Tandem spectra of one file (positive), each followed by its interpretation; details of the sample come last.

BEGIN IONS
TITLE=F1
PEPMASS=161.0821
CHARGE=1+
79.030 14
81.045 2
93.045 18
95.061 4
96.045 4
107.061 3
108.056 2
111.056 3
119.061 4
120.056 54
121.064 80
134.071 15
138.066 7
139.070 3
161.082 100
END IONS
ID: The ion is C8H9N4+. Estimated probability 1.00. Retention 12.8 min.
Peak formulas, by exact mass: 79.030 C4H3N2+ loss of C4H6N2; 93.045 C5H5N2+ loss of C3H4N2; 95.061 C5H7N2+ loss of C3H2N2; 119.061 C7H7N2+ loss of CH2N2; 120.056 C6H6N3+ loss of C2H3N; 121.064 C6H7N3+•; 134.071 C7H8N3+ loss of HCN; 161.082 C8H9N4+ (precursor)

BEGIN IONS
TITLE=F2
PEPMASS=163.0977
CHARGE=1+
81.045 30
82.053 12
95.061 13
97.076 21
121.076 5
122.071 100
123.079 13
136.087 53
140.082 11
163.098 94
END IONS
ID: The ion is C8H11N4+. Estimated probability 1.00. Retention 12.8 min.
Peak formulas, by exact mass: 81.045 C4H5N2+ loss of C4H6N2; 95.061 C5H7N2+ loss of C3H4N2; 97.076 C5H9N2+ loss of C3H2N2; 121.076 C7H9N2+ loss of CH2N2; 122.071 C6H8N3+ loss of C2H3N; 123.079 C6H9N3+•; 136.087 C7H10N3+ loss of HCN; 163.098 C8H11N4+ (precursor)

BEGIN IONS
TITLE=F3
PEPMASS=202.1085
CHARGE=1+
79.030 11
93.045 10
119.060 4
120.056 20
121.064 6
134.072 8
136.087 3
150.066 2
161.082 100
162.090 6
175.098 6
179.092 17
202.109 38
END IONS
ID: The ion is C10H12N5+. Estimated probability 0.99. Retention 12.8 min.
Peak formulas, by exact mass: 79.030 C4H3N2+; 93.045 C5H5N2+; 119.060 C7H7N2+ loss of C3H5N3; 120.056 C6H6N3+ loss of C4H6N2; 134.072 C7H8N3+ loss of C3H4N2; 161.082 C8H9N4+ loss of C2H3N; 175.098 C9H11N4+ loss of HCN; 202.109 C10H12N5+ (precursor)

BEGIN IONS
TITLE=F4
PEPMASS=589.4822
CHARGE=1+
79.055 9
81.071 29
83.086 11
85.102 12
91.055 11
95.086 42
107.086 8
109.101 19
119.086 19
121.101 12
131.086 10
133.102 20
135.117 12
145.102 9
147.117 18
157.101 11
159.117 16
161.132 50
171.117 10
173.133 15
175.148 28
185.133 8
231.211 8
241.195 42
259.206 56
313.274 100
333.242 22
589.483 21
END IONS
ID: Likely formula C37H64O5 ([M+H]+, ion C37H65O5+). Estimated probability 0.91. Retention 12.8 min.
Peak formulas, by exact mass: 79.055 C6H7+; 81.071 C6H9+; 83.086 C6H11+; 85.102 C6H13+; 91.055 C7H7+; 95.086 C7H11+; 107.086 C8H11+; 109.101 C8H13+; 119.086 C9H11+; 121.101 C9H13+; 131.086 C10H11+; 133.102 C10H13+; 135.117 C10H15+; 145.102 C11H13+; 147.117 C11H15+; 157.101 C12H13+; 159.117 C12H15+; 161.132 C12H17+; 171.117 C13H15+; 173.133 C13H17+; 175.148 C13H19+; 185.133 C14H17+; 231.211 C17H27+; 241.195 C18H25+; 259.206 C18H27O+; 313.274 C19H37O3+; 333.242 C21H33O3+; 589.483 C37H65O5+ (precursor)

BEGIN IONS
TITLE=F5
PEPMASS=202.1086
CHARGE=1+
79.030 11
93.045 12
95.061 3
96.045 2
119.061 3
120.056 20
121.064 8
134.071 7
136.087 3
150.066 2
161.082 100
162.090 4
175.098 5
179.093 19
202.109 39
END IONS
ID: The ion is C10H12N5+. Estimated probability 0.99. Retention 12.7 min.
Peak formulas, by exact mass: 79.030 C4H3N2+; 93.045 C5H5N2+; 120.056 C6H6N3+ loss of C4H6N2; 134.071 C7H8N3+ loss of C3H4N2; 161.082 C8H9N4+ loss of C2H3N; 175.098 C9H11N4+ loss of HCN; 202.109 C10H12N5+ (precursor)

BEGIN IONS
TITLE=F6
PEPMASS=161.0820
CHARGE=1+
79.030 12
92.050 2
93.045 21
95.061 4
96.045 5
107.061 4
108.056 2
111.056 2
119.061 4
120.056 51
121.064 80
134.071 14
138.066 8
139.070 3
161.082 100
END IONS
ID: The ion is C8H9N4+. Estimated probability 1.00. Retention 12.6 min.
Peak formulas, by exact mass: 79.030 C4H3N2+ loss of C4H6N2; 93.045 C5H5N2+ loss of C3H4N2; 95.061 C5H7N2+ loss of C3H2N2; 107.061 C6H7N2+ loss of C2H2N2; 119.061 C7H7N2+ loss of CH2N2; 120.056 C6H6N3+ loss of C2H3N; 121.064 C6H7N3+•; 134.071 C7H8N3+ loss of HCN; 161.082 C8H9N4+ (precursor)

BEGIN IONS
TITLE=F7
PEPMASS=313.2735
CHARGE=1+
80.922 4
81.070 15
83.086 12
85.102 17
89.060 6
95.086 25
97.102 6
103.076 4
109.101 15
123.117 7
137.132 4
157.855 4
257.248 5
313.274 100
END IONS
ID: The ion is C19H37O3+. Estimated probability 1.00. Possibly an in-source product of F4. Retention 12.8 min.
Peak formulas, by exact mass: 81.070 C6H9+; 83.086 C6H11+; 85.102 C6H13+; 95.086 C7H11+; 97.102 C7H13+; 103.076 C5H11O2+; 109.101 C8H13+; 123.117 C9H15+; 137.132 C10H17+; 257.248 C16H33O2+ loss of C3H4O; 313.274 C19H37O3+ (precursor)

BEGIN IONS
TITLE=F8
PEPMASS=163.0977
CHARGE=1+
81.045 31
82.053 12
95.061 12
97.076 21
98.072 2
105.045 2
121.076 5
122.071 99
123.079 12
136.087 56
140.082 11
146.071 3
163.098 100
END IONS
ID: The ion is C8H11N4+. Estimated probability 1.00. Retention 12.7 min.
Peak formulas, by exact mass: 81.045 C4H5N2+ loss of C4H6N2; 95.061 C5H7N2+ loss of C3H4N2; 97.076 C5H9N2+ loss of C3H2N2; 121.076 C7H9N2+ loss of CH2N2; 122.071 C6H8N3+ loss of C2H3N; 123.079 C6H9N3+•; 136.087 C7H10N3+ loss of HCN; 163.098 C8H11N4+ (precursor)

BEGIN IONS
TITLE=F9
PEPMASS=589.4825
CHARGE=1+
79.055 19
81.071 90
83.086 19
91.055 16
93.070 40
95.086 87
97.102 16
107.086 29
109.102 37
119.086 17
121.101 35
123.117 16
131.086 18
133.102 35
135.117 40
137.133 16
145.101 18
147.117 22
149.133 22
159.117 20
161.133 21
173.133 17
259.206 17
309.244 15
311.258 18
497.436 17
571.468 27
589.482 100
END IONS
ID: The ion is C37H65O5+. Estimated probability 0.91. Retention 12.5 min.
Peak formulas, by exact mass: 79.055 C6H7+; 81.071 C6H9+; 83.086 C6H11+; 91.055 C7H7+; 93.070 C7H9+; 95.086 C7H11+; 97.102 C7H13+; 107.086 C8H11+; 109.102 C8H13+; 119.086 C9H11+; 121.101 C9H13+; 123.117 C9H15+; 131.086 C10H11+; 133.102 C10H13+; 135.117 C10H15+; 137.133 C10H17+; 145.101 C11H13+; 147.117 C11H15+; 149.133 C11H17+; 159.117 C12H15+; 161.133 C12H17+; 173.133 C13H17+; 259.206 C18H27O+; 309.244 C19H33O3+; 311.258 C19H35O3+; 497.436 C34H57O2+ loss of C3H8O3; 589.482 C37H65O5+ (precursor)

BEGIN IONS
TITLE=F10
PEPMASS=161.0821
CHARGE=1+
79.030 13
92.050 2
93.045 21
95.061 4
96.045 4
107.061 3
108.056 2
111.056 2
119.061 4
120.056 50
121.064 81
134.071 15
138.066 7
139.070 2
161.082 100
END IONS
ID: The ion is C8H9N4+. Estimated probability 1.00. Retention 12.7 min.
Peak formulas, by exact mass: 79.030 C4H3N2+ loss of C4H6N2; 93.045 C5H5N2+ loss of C3H4N2; 95.061 C5H7N2+ loss of C3H2N2; 119.061 C7H7N2+ loss of CH2N2; 120.056 C6H6N3+ loss of C2H3N; 121.064 C6H7N3+•; 134.071 C7H8N3+ loss of HCN; 161.082 C8H9N4+ (precursor)

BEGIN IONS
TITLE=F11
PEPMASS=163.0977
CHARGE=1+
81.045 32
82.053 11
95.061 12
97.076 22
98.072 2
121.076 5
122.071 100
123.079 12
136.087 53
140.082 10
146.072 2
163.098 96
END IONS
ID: The ion is C8H11N4+. Estimated probability 1.00. Retention 12.5 min.
Peak formulas, by exact mass: 81.045 C4H5N2+ loss of C4H6N2; 95.061 C5H7N2+ loss of C3H4N2; 97.076 C5H9N2+ loss of C3H2N2; 121.076 C7H9N2+ loss of CH2N2; 122.071 C6H8N3+ loss of C2H3N; 123.079 C6H9N3+•; 136.087 C7H10N3+ loss of HCN; 163.098 C8H11N4+ (precursor)

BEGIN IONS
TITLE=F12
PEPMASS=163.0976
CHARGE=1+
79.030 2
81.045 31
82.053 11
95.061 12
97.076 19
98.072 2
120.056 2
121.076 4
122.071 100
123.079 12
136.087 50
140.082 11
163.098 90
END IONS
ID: The ion is C8H11N4+. Estimated probability 1.00. Retention 12.6 min.
Peak formulas, by exact mass: 81.045 C4H5N2+ loss of C4H6N2; 95.061 C5H7N2+ loss of C3H4N2; 97.076 C5H9N2+ loss of C3H2N2; 121.076 C7H9N2+ loss of CH2N2; 122.071 C6H8N3+ loss of C2H3N; 123.079 C6H9N3+•; 136.087 C7H10N3+ loss of HCN; 163.098 C8H11N4+ (precursor)

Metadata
Source given for the study: environmental samples
Mass spectrometer: Q Exactive
Preparation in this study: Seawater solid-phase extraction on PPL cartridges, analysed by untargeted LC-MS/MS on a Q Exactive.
Extract: PPL solid-phase extraction
Material: coastal sea water DOM
Dataset: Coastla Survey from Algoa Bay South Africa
